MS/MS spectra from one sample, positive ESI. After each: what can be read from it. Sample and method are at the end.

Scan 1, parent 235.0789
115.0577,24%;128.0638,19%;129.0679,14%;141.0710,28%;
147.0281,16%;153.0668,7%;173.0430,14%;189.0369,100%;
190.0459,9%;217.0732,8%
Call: Level 4: C13H15O2S+. RT = 0.6 min Energy setting: 20.
Peak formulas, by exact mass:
  189.0369 C11H9OS+ loss of C2H6O
  173.0430 C11H9S+ loss of C2H6O2
  147.0281 C9H7S+ loss of C4H8O2
  141.0710 C11H9+ loss of C2H6O2S
  115.0577 C6H11S+

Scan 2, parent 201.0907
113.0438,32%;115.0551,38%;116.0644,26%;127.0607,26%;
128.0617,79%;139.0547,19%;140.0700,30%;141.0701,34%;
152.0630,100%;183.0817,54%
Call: Ion formula C13H13O2+; adduct and structure open. Confidence 0.90. RT = 0.7 min Energy setting: 20.
Peak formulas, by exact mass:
  183.0817 C13H11O+ loss of H2O
  141.0701 C11H9+ loss of C2H4O2
  139.0547 C11H7+ loss of C2H6O2
  115.0551 C9H7+ loss of C4H6O2
Ranked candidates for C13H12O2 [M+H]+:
  16% Goniothalamin, O=C1C=CCC(C=Cc2ccccc2)O1
  6% 3,4-dihydroxy-3,4-dihydrofluorene, OC1C=CC2=C(c3ccccc3C2)C1O
  78% not listed

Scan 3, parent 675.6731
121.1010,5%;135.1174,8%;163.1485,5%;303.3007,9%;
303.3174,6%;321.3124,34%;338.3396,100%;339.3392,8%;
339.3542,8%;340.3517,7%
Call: Ion formula C44H87N2O2+; adduct and structure open. Confidence 0.98. RT = 3.3 min Energy setting: 20.
Peak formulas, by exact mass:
  339.3392 C21H43N2O+
  338.3396 C22H44NO+
  321.3124 C22H41O+
  303.3007 C17H39N2O2+
  163.1485 C12H19+
  135.1174 C10H15+
  121.1010 C9H13+

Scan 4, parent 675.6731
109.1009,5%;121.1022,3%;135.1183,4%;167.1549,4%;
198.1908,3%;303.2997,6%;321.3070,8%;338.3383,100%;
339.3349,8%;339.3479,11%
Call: Ion formula C44H87N2O2+; adduct and structure open. Confidence 0.99. RT = 3.3 min Energy setting: 20.
Peak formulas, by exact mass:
  339.3349 C21H43N2O+
  338.3383 C22H44NO+
  303.2997 C17H39N2O2+
  109.1009 C8H13+

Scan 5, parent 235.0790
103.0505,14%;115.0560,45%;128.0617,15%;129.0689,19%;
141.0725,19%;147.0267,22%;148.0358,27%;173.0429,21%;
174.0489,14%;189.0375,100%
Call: Level 4: C13H15O2S+. RT = 0.5 min Energy setting: 20.
Peak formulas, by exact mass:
  189.0375 C11H9OS+ loss of C2H6O
  173.0429 C11H9S+ loss of C2H6O2
  147.0267 C9H7S+ loss of C4H8O2
  129.0689 C10H9+

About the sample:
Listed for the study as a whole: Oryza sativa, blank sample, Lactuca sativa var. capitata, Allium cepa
Instrument: Waters Xevo G2 Q-Tof
Sample metadata: tissue: leaf, stem; growth med: soil (promix and vermiculite); organism: Glebionis coronaria
Project: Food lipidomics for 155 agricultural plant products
